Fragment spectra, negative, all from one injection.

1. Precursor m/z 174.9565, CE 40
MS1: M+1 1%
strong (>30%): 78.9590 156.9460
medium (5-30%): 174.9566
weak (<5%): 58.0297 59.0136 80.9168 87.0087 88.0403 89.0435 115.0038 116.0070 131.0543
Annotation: The ion is CH5O6P2-. Likely class: Organic phosphonic acids and derivatives. May be an in-source fragment. RT 579 s.
Peak formulas, by exact mass: 174.9566 precursor | 156.9460 CH3O5P2- (loss of H2O) | 78.9590 O3P- (loss of CH5O3P)

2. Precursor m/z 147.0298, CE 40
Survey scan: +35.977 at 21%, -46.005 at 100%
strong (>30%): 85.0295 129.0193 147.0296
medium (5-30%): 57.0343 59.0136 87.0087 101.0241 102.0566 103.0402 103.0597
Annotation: The ion is C5H7O5-. Likely class: Fatty Acyls. RT 575 s.
Peak formulas, by exact mass: 147.0296 precursor | 129.0193 C5H5O4- (loss of H2O) | 103.0402 C4H7O3- (loss of CO2) | 101.0241 C4H5O3- (loss of CH2O2) | 87.0087 C3H3O3- (loss of C2H4O2) | 85.0295 C4H5O2- (loss of CH2O3) | 59.0136 C2H3O2- (loss of C3H4O3) | 57.0343 C3H5O- (loss of C2H2O4)

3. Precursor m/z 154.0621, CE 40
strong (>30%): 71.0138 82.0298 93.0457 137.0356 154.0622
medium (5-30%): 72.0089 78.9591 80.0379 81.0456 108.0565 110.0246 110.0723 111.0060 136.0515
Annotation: The ion is C6H8N3O2-. Likely class: Carboxylic acids and derivatives. RT 568 s.
Peak formulas, by exact mass: 154.0622 precursor | 137.0356 C6H5N2O2- (loss of NH3) | 136.0515 C6H6N3O- (loss of H2O) | 110.0723 C5H8N3- (loss of CO2) | 110.0246 C5H4NO2- (loss of CH4N2) | 108.0565 C5H6N3- (loss of CH2O2) | 93.0457 C5H5N2- (loss of CH3NO2) | 82.0298 C4H4NO- (loss of C2H4N2O) | 81.0456 C4H5N2- (loss of C2H3NO2) | 80.0379 C4H4N2-• | 72.0089 C2H2NO2- (loss of C4H6N2) | 71.0138 C3H3O2- (loss of C3H5N3)

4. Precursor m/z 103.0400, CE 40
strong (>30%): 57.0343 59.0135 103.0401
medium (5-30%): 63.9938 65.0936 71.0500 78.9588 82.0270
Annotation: The ion is C4H7O3-. RT 580 s.
Peak formulas, by exact mass: 103.0401 precursor | 59.0135 C2H3O2- (loss of C2H4O) | 57.0343 C3H5O- (loss of CH2O2)

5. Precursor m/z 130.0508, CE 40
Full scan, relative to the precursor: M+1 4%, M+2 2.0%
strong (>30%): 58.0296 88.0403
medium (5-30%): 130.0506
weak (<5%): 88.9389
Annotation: The ion is C5H8NO3-. Likely class: Carboxylic acids and derivatives. RT 566 s.
Peak formulas, by exact mass: 130.0506 precursor | 88.0403 C3H6NO2- (loss of C2H2O) | 58.0296 C2H4NO- (loss of C3H4O2)

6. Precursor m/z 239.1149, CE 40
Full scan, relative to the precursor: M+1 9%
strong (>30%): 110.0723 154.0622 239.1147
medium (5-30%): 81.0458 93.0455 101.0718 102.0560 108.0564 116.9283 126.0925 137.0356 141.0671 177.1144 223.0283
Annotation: C10H15N4O3-; most likely C10H16N4O3 as [M-H]-. No structure assigned. RT 574 s.
Structure candidates for C10H16N4O3 [M-H]-, most likely first: Homocarnosine, NCCCC(=O)NC(Cc1cnc[nH]1)C(=O)O (36%) | none of these (64%)
Peak formulas, by exact mass: 239.1147 precursor | 177.1144 C9H13N4- (loss of CH2O3) | 154.0622 C6H8N3O2- (loss of C4H7NO) | 141.0671 C6H9N2O2- (loss of C4H6N2O) | 137.0356 C6H5N2O2- | 126.0925 C7H12NO- | 110.0723 C5H8N3- | 108.0564 C5H6N3- | 102.0560 C4H8NO2- | 101.0718 C4H9N2O- | 93.0455 C5H5N2- | 81.0458 C4H5N2-

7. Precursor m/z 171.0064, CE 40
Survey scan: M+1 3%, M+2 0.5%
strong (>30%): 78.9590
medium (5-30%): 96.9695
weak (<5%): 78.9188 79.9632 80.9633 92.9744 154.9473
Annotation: The ion is C3H8O6P-. RT 568 s.
Peak formulas, by exact mass: 96.9695 H2O4P- (loss of C3H6O2) | 78.9590 O3P- (loss of C3H8O3)

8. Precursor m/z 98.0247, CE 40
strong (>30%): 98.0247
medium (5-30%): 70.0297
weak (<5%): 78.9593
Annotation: The ion is C4H4NO2-. RT 579 s.
Peak formulas, by exact mass: 98.0247 precursor | 70.0297 C3H4NO- (loss of CO)

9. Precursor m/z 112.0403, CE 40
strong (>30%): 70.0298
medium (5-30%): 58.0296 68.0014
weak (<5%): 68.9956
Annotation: C5H6NO2-; most likely C5H7NO2 as [M-H]-. No structure assigned. RT 575 s.
Structure candidates for C5H7NO2 [M-H]-, most likely first: N-(1-hydroxyethenyl)prop-2-enamide, C=CC(=O)NC(=C)O (27%) | Glutarimide, O=C1CCCC(=O)N1 (14%) | none of these (59%)
Peak formulas, by exact mass: 70.0298 C3H4NO- (loss of C2H2O) | 58.0296 C2H4NO- (loss of C3H2O)

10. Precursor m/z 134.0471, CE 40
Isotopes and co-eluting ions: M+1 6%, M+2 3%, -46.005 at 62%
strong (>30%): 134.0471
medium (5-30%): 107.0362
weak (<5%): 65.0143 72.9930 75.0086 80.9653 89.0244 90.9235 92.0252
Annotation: The ion is C5H4N5-. RT 583 s.
Peak formulas, by exact mass: 134.0471 precursor | 107.0362 C4H3N4- (loss of HCN) | 92.0252 C4H2N3- (loss of CH2N2)

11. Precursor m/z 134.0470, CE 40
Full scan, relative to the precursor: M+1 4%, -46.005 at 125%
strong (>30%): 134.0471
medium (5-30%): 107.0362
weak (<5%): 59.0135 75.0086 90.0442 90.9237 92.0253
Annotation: The ion is C5H4N5-. RT 572 s.
Peak formulas, by exact mass: 134.0471 precursor | 107.0362 C4H3N4- (loss of HCN) | 92.0253 C4H2N3- (loss of CH2N2)

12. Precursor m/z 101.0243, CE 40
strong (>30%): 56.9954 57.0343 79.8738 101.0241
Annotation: The ion is C4H5O3-. RT 577 s.
Peak formulas, by exact mass: 101.0241 precursor | 57.0343 C3H5O- (loss of CO2)

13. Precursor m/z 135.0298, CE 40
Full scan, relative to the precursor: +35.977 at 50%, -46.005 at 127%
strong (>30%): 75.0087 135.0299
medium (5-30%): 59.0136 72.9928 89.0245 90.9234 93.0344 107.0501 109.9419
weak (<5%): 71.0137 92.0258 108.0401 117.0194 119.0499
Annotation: The ion is C4H7O5-. RT 584 s.
Peak formulas, by exact mass: 135.0299 precursor | 89.0245 C3H5O3- (loss of CH2O2) | 75.0087 C2H3O3- (loss of C2H4O2) | 72.9928 C2HO3- (loss of C2H6O2) | 71.0137 C3H3O2- (loss of CH2O2 + H2O) | 59.0136 C2H3O2- (loss of C2H4O3)

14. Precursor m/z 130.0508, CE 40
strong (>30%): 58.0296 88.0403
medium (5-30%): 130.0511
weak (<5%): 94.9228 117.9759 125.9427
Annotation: The ion is C5H8NO3-. Likely class: Carboxylic acids and derivatives. RT 577 s.
Peak formulas, by exact mass: 130.0511 precursor | 88.0403 C3H6NO2- (loss of C2H2O) | 58.0296 C2H4NO- (loss of C3H4O2)

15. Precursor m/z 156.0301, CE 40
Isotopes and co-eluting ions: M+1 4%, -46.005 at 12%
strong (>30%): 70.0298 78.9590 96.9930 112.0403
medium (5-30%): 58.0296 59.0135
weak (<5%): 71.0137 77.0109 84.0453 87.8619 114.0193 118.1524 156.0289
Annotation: The ion is C6H6NO4-. RT 586 s.
Peak formulas, by exact mass: 156.0289 precursor | 112.0403 C5H6NO2- (loss of CO2) | 96.9930 C4HO3- (loss of C2H5NO) | 70.0298 C3H4NO- (loss of C3H2O3) | 59.0135 C2H3O2- (loss of C4H3NO2) | 58.0296 C2H4NO- (loss of C4H2O3)

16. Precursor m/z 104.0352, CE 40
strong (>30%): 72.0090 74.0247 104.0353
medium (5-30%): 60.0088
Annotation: C3H6NO3-; most likely C3H7NO3 as [M-H]-. No structure assigned. RT 577 s.
Structure candidates for C3H7NO3 [M-H]-, most likely first: SERINE, NC(CO)C(=O)O (22%) | 2,3-dihydroxypropanamide, NC(=O)C(O)CO (4%) | none of these (74%)
Peak formulas, by exact mass: 104.0353 precursor | 74.0247 C2H4NO2- (loss of CH2O) | 72.0090 C2H2NO2- (loss of CH4O) | 60.0088 CH2NO2- (loss of C2H4O)

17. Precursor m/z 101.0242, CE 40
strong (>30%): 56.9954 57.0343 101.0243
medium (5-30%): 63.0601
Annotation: The ion is C4H5O3-. RT 566 s.
Peak formulas, by exact mass: 101.0243 precursor | 57.0343 C3H5O- (loss of CO2)

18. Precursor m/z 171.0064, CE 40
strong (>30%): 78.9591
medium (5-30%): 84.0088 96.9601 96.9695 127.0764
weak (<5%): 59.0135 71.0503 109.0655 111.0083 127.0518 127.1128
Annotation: C3H8O6P-; most likely C3H9O6P as [M-H]-. No structure assigned. RT 587 s.
Structure candidates for C3H9O6P [M-H]-, most likely first: Glycerol 3-phosphate, O=P(O)(O)OCC(O)CO (28%) | Glycerol 2-phosphate, O=P(O)(O)OC(CO)CO (23%) | none of these (49%)
Peak formulas, by exact mass: 96.9695 H2O4P- (loss of C3H6O2) | 78.9591 O3P- (loss of C3H8O3) | 59.0135 C2H3O2-

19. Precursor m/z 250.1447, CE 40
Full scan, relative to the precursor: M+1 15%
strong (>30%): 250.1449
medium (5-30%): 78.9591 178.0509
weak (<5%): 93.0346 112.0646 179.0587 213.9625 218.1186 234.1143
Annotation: C14H20NO3-; most likely C14H21NO3 as [M-H]-. No structure assigned. RT 574 s.
Peak formulas, by exact mass: 250.1449 precursor | 234.1143 C13H16NO3- (loss of CH4) | 218.1186 C13H16NO2- (loss of CH4O) | 179.0587 C9H9NO3-• | 178.0509 C9H8NO3- (loss of C5H12) | 93.0346 C6H5O-

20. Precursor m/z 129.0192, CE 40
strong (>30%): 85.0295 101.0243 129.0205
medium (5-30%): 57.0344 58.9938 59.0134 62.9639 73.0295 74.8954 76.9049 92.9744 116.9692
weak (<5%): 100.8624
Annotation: The ion is C5H5O4-. RT 578 s.
Peak formulas, by exact mass: 129.0205 precursor | 101.0243 C4H5O3- (loss of CO) | 85.0295 C4H5O2- (loss of CO2) | 73.0295 C3H5O2- (loss of C2O2) | 59.0134 C2H3O2- (loss of C3H2O2) | 57.0344 C3H5O- (loss of C2O3)

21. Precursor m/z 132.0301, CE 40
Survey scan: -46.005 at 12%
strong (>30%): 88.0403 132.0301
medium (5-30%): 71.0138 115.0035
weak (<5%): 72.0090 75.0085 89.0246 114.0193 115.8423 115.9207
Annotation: The ion is C4H6NO4-. Likely class: Carboxylic acids and derivatives. RT 583 s.
Peak formulas, by exact mass: 132.0301 precursor | 115.0035 C4H3O4- (loss of NH3) | 114.0193 C4H4NO3- (loss of H2O) | 88.0403 C3H6NO2- (loss of CO2) | 71.0138 C3H3O2- (loss of CH3NO2)

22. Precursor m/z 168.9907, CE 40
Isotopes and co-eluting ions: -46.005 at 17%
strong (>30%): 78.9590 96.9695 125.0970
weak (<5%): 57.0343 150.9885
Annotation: The ion is C3H6O6P-. RT 575 s.
Peak formulas, by exact mass: 96.9695 H2O4P- (loss of C3H4O2) | 78.9590 O3P- (loss of C3H6O3)

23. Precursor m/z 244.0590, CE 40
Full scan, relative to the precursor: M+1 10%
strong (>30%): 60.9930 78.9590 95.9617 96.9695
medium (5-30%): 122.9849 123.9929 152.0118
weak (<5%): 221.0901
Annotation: Precursor ion composition C6H15NO7P-; no structure assigned. RT 570 s.
Peak formulas, by exact mass: 152.0118 C3H7NO4P- (loss of C3H8O3) | 122.9849 C2H4O4P- | 96.9695 H2O4P- | 78.9590 O3P- | 60.9930 CHO3-

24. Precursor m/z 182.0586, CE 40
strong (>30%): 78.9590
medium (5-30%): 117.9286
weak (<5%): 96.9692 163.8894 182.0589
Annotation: C5H13NO4P-; most likely C5H14NO4P as [M-H]-. No structure assigned. Likely class: Organic phosphoric acids and derivatives. RT 571 s.
Structure candidates for C5H14NO4P [M-H]-, most likely first: Phosphocholine, C[N+](C)(C)CCOP(=O)([O-])O (22%) | none of these (78%)
Peak formulas, by exact mass: 182.0589 precursor | 78.9590 O3P-

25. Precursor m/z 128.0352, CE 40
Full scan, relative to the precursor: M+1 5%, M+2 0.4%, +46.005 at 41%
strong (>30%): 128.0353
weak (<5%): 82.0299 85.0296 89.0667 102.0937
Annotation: The ion is C5H6NO3-. RT 587 s.
Peak formulas, by exact mass: 128.0353 precursor | 85.0296 C4H5O2- (loss of HNCO) | 82.0299 C4H4NO- (loss of CH2O2)

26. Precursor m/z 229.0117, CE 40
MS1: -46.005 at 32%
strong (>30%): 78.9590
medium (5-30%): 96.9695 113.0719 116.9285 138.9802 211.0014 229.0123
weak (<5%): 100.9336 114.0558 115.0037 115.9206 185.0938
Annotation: The ion is C5H10O8P-. RT 571 s.
Peak formulas, by exact mass: 229.0123 precursor | 211.0014 C5H8O7P- (loss of H2O) | 138.9802 C2H4O5P- (loss of C3H6O3) | 96.9695 H2O4P- | 78.9590 O3P-

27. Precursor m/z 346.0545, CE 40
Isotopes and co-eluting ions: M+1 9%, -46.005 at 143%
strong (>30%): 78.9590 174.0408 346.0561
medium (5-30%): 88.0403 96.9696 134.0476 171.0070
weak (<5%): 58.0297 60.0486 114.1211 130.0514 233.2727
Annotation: The ion is C10H13N5O7P-. Likely class: Purine nucleotides. RT 573 s.
Peak formulas, by exact mass: 346.0561 precursor | 134.0476 C5H4N5- | 96.9696 H2O4P- | 88.0403 C3H6NO2- | 78.9590 O3P-

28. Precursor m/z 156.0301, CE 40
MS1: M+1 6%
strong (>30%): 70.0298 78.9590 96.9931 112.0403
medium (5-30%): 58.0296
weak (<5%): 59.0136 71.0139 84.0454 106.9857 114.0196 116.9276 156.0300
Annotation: C6H6NO4-; most likely C6H7NO4 as [M-H]-. No structure assigned. RT 575 s.
Structure candidates for C6H7NO4 [M-H]-, most likely first: N-(2,5-dioxooxolan-3-yl)acetamide, CC(=O)NC1CC(=O)OC1=O (18%) | CC(=O)NC(=O)C=CC(=O)O (in silico) (4%) | CC(=O)N1C(=O)CC1C(=O)O (in silico) (3%) | none of these (75%)
Peak formulas, by exact mass: 156.0300 precursor | 112.0403 C5H6NO2- (loss of CO2) | 96.9931 C4HO3- (loss of C2H5NO) | 70.0298 C3H4NO- (loss of C3H2O3) | 59.0136 C2H3O2- (loss of C4H3NO2) | 58.0296 C2H4NO- (loss of C4H2O3)

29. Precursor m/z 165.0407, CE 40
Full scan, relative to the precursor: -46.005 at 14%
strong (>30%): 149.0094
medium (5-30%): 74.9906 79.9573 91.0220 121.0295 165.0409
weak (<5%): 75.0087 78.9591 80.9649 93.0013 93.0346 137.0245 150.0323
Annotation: No confident match or formula. RT 581 s.

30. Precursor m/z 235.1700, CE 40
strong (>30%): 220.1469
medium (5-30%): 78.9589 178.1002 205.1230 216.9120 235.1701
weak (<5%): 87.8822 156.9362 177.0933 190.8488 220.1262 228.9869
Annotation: C15H23O2-; most likely C15H24O2 as [M-H]-. No structure assigned. RT 567 s.
Structure candidates for C15H24O2 [M-H]-, most likely first: 2,6-di-tert-butyl-4-methoxyphenol, COc1cc(C(C)(C)C)c(O)c(C(C)(C)C)c1 (7%) | 2,5-Di-tert-butyl-4-methoxyphenol, COc1cc(C(C)(C)C)c(O)cc1C(C)(C)C (6%) | 2,3-dibutyl-4-methoxyphenol, CCCCc1c(O)ccc(OC)c1CCCC (4%) | 2,5-dibutyl-4-methoxyphenol, CCCCc1cc(OC)c(CCCC)cc1O (3%) | none of these (80%)
Peak formulas, by exact mass: 235.1701 precursor | 220.1469 C14H20O2-• | 205.1230 C13H17O2- (loss of C2H6)

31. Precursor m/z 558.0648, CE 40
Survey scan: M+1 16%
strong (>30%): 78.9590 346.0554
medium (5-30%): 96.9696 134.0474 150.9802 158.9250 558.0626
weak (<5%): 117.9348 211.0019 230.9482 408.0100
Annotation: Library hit: Adenosine 5'-diphosphoribose; C15H23N5O14P2; [M-H]-; Nc1ncnc2c1ncn2C1OC(COP(=O)(O)OP(=O)(O)OCC2OC(O)C(O)C2O)C(O)C1O. The spectrum does not separate it from Nc1ncnc2c1ncn2C1OC(COP(=O)(O)OP(=O)(O)OCC(O)C(O)C(O)C=O)C(O)C1O. Class: Nucleosides, nucleotides, and analogues / Purine nucleotides. RT 572 s.
Peak formulas, by exact mass: 558.0626 precursor | 346.0554 C10H13N5O7P- | 230.9482 C4HN4O4P2- | 150.9802 C3H4O5P- | 134.0474 C5H4N5- | 96.9696 H2O4P- | 78.9590 O3P-

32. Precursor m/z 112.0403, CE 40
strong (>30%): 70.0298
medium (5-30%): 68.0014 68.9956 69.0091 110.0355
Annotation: C5H6NO2-; most likely C5H7NO2 as [M-H]-. No structure assigned. RT 586 s.
Structure candidates for C5H7NO2 [M-H]-, most likely first: Glutarimide, O=C1CCCC(=O)N1 (13%) | N-(1-hydroxyethenyl)prop-2-enamide, C=CC(=O)NC(=C)O (13%) | none of these (74%)
Peak formulas, by exact mass: 70.0298 C3H4NO- (loss of C2H2O)

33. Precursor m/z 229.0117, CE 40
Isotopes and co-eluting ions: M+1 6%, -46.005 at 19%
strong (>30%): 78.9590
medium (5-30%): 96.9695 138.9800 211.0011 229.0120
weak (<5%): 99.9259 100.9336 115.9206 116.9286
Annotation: The ion is C5H10O8P-. RT 582 s.
Peak formulas, by exact mass: 229.0120 precursor | 211.0011 C5H8O7P- (loss of H2O) | 138.9800 C2H4O5P- (loss of C3H6O3) | 96.9695 H2O4P- | 78.9590 O3P-

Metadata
Instrument: Thermo Q Exactive HF-X Orbitrap
Run type: pooled QC
Method: data-dependent MS/MS, negative mode
Sample: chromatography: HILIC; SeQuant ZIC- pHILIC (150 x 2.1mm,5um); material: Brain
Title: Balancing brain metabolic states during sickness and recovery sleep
